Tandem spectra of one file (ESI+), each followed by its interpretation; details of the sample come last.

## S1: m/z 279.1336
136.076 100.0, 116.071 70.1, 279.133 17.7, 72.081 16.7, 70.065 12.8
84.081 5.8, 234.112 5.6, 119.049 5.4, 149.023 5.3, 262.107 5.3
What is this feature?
Putatively tyrosyl-proline (C14H18N2O4, [M+H]+): NC(Cc1ccc(O)cc1)C(=O)N1CCCC1C(=O)O. Belongs to Carboxylic acids and derivatives. It comes off at 0.7 min.
Peak formulas, by exact mass: 70.065 = C4H8N+ pyrrolinium (proline/pyrrolidine immonium) | 72.081 = C4H10N+ | 84.081 = C5H10N+ loss of C9H9NO4 | 116.071 = C5H10NO2+ loss of C9H9NO2 | 119.049 = C8H7O+ loss of C6H12N2O3 | 136.076 = C8H10NO+ tyrosine immonium | 149.023 = C8H5O3+ loss of C6H14N2O | 234.112 = C13H16NO3+ loss of CH3NO | 262.107 = C14H16NO4+ loss of NH3 | 279.133 = precursor

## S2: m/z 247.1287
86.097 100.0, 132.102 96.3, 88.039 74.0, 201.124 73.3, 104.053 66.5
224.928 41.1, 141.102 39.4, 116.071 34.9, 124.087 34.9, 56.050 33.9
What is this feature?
Likely formula C10H18N2O5 ([M+H]+, ion C10H19N2O5+). Class: Carboxylic acids and derivatives. It comes off at 0.7 min.
Peak formulas, by exact mass: 56.050 = C3H6N+ loss of C7H13NO5 | 86.097 = C5H12N+ loss of C5H7NO5 | 88.039 = C3H6NO2+ loss of C7H13NO3 | 116.071 = C5H10NO2+ loss of C5H9NO3 | 132.102 = C6H14NO2+ loss of C4H5NO3 | 141.102 = C7H13N2O+ loss of C3H6O4 | 201.124 = C9H17N2O3+ loss of CH2O2
Chance of each structure for C10H18N2O5 [M+H]+: Asp-Ile, CCC(C)C(NC(=O)C(N)CC(=O)O)C(=O)O, p=0.16 | aspartylleucine, CC(C)CC(NC(=O)C(N)CC(=O)O)C(=O)O, p=0.10 | other, p=0.74

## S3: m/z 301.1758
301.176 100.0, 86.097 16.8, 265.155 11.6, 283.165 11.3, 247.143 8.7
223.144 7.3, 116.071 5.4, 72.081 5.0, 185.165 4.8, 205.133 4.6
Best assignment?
The ion is C14H25N2O5+. It comes off at 0.7 min.
Peak formulas, by exact mass: 72.081 = C4H10N+ | 86.097 = C5H12N+ | 116.071 = C5H10NO2+ loss of C9H15NO3 | 185.165 = C10H21N2O+ loss of C4H4O4 | 205.133 = C12H17N2O+ loss of C2H8O4 | 223.144 = C12H19N2O2+ loss of C2H6O3 | 265.155 = C14H21N2O3+ loss of 2 H2O | 283.165 = C14H23N2O4+ loss of H2O | 301.176 = precursor

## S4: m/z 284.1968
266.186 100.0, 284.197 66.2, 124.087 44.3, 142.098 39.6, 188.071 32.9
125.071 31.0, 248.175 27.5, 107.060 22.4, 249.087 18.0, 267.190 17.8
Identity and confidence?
Likely formula C14H25N3O3 ([M+H]+, ion C14H26N3O3+). It comes off at 0.7 min.
Peak formulas, by exact mass: 107.060 = C6H7N2+ loss of C8H19NO3 | 124.087 = C6H10N3+ loss of C8H16O3 | 125.071 = C6H9N2O+ loss of C8H17NO2 | 142.098 = C6H12N3O+ loss of C8H14O2 | 248.175 = C14H22N3O+ loss of 2 H2O | 266.186 = C14H24N3O2+ loss of H2O | 284.197 = precursor
Chance of each structure for C14H25N3O3 [M+H]+: CCCCCC(O)CC(=O)NC(CO)Cc1cnc[nH]1 (in silico), p=0.06 | O=C(CCCCCCCO)NC(CO)Cc1cnc[nH]1 (in silico), p=0.03 | CCC(O)CCCCC(=O)NC(CO)Cc1cnc[nH]1 (in silico), p=0.03 | other, p=0.88

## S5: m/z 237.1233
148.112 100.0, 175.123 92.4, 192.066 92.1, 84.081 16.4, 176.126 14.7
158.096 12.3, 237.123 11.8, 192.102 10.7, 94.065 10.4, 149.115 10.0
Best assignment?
The ion is C12H17N2O3+. It comes off at 0.8 min.
Peak formulas, by exact mass: 84.081 = C5H10N+ loss of C7H7NO3 | 94.065 = C6H8N+ loss of C6H9NO3 | 148.112 = C10H14N+ loss of C2H3NO3 | 158.096 = C11H12N+ loss of CH5NO3 | 175.123 = C11H15N2+ loss of CH2O3 | 192.066 = C10H10NO3+ loss of C2H7N | 192.102 = C11H14NO2+ loss of CH3NO | 237.123 = precursor
Chance of each structure for C12H18N2O4 [M+H-H2O]+: pyrraline, NC(CCCCn1c(C=O)ccc1CO)C(=O)O, p=0.15 | other, p=0.85

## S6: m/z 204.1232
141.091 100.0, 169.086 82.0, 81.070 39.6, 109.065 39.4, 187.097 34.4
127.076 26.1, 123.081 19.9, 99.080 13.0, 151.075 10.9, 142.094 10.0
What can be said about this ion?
The ion is C9H18NO4+. It comes off at 0.8 min.
Peak formulas, by exact mass: 81.070 = C6H9+ loss of C3H9NO4 | 99.080 = C6H11O+ loss of C3H7NO3 | 109.065 = C7H9O+ loss of C2H9NO3 | 123.081 = C8H11O+ loss of CH7NO3 | 127.076 = C7H11O2+ loss of C2H7NO2 | 141.091 = C8H13O2+ loss of CH5NO2 | 151.075 = C9H11O2+ loss of 2 H2O + NH3 | 169.086 = C9H13O3+ loss of H2O + NH3 | 187.097 = C9H15O4+ loss of NH3

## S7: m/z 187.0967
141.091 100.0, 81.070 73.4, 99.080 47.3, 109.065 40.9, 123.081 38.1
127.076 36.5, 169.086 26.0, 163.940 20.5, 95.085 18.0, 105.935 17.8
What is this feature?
The ion is C9H15O4+. It comes off at 0.8 min.
Peak formulas, by exact mass: 81.070 = C6H9+ loss of C3H6O4 | 95.085 = C7H11+ loss of C2H4O4 | 99.080 = C6H11O+ loss of C3H4O3 | 109.065 = C7H9O+ loss of C2H6O3 | 123.081 = C8H11O+ loss of CH2O2 + H2O | 127.076 = C7H11O2+ loss of C2H4O2 | 141.091 = C8H13O2+ loss of CH2O2 | 169.086 = C9H13O3+ loss of H2O

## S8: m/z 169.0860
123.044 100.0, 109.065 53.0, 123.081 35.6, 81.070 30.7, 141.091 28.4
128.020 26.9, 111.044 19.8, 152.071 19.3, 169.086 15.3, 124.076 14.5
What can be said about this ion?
The ion is C9H13O3+. It comes off at 0.9 min.
Peak formulas, by exact mass: 81.070 = C6H9+ loss of C3H4O3 | 109.065 = C7H9O+ loss of C2H4O2 | 111.044 = C6H7O2+ loss of C3H6O | 123.044 = C7H7O2+ loss of C2H6O | 123.081 = C8H11O+ loss of CH2O2 | 141.091 = C8H13O2+ loss of CO | 169.086 = precursor

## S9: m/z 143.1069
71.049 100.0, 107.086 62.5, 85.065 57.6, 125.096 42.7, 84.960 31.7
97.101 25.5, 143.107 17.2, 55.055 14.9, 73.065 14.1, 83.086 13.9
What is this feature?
The ion is C8H15O2+. It comes off at 0.9 min.
Peak formulas, by exact mass: 55.055 = C4H7+ loss of C4H8O2 | 71.049 = C4H7O+ loss of C4H8O | 73.065 = C4H9O+ loss of C4H6O | 83.086 = C6H11+ loss of C2H4O2 | 85.065 = C5H9O+ loss of C3H6O | 97.101 = C7H13+ loss of CH2O2 | 107.086 = C8H11+ loss of 2 H2O | 125.096 = C8H13O+ loss of H2O | 143.107 = precursor

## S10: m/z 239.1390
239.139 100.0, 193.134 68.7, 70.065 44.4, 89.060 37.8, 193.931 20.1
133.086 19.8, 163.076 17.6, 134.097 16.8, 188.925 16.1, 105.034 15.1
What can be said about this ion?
The ion is C12H19N2O3+. It comes off at 0.9 min.
Peak formulas, by exact mass: 70.065 = C4H8N+ loss of C8H11NO3 | 105.034 = C7H5O+ loss of C5H14N2O2 | 134.097 = C9H12N+ loss of C3H7NO3 | 163.076 = C10H11O2+ loss of C2H8N2O | 193.134 = C11H17N2O+ loss of CH2O2 | 239.139 = precursor
Chance of each structure for C12H18N2O3 [M+H]+: Secobarbital, C=CCC1(C(C)CCC)C(O)=NC(=O)N=C1O, p=0.10 | other, p=0.90

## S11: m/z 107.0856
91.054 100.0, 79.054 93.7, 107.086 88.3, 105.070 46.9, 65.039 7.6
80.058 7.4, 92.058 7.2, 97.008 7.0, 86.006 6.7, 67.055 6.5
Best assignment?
The ion is C8H11+. It comes off at 0.9 min.
Peak formulas, by exact mass: 65.039 = C5H5+ loss of C3H6 | 67.055 = C5H7+ loss of C3H4 | 79.054 = C6H7+ loss of C2H4 | 91.054 = C7H7+ loss of CH4 | 107.086 = precursor
Chance of each structure for C8H12O [M+H-H2O]+: 2,5-dimethylcyclohexa-2,4-dien-1-ol, CC1=CC=C(C)C(O)C1, p=0.07 | 1,5-dimethylcyclohexa-2,4-dien-1-ol, CC1=CC=CC(C)(O)C1, p=0.06 | 1,4-dimethylcyclohexa-2,4-dien-1-ol, CC1=CCC(C)(O)C=C1, p=0.05 | other, p=0.82

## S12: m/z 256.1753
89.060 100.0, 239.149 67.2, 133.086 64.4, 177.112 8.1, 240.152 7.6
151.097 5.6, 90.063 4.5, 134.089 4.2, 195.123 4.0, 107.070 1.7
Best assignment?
Best structure, with high confidence: pentaethylene glycol, OCCOCCOCCOCCOCCO (C10H22O6, [M+NH4]+). Class: Organooxygen compounds. It comes off at 0.9 min.
Peak formulas, by exact mass: 89.060 = C4H9O2+ loss of C6H17NO4 | 133.086 = C6H13O3+ loss of C4H13NO3 | 151.097 = C6H15O4+ loss of C4H11NO2 | 177.112 = C8H17O4+ loss of C2H9NO2 | 195.123 = C8H19O5+ loss of C2H7NO | 239.149 = C10H23O6+ loss of NH3
Chance of each structure for C10H22O6 [M+NH4]+: pentaethylene glycol, OCCOCCOCCOCCOCCO, p=0.91 | other, p=0.09
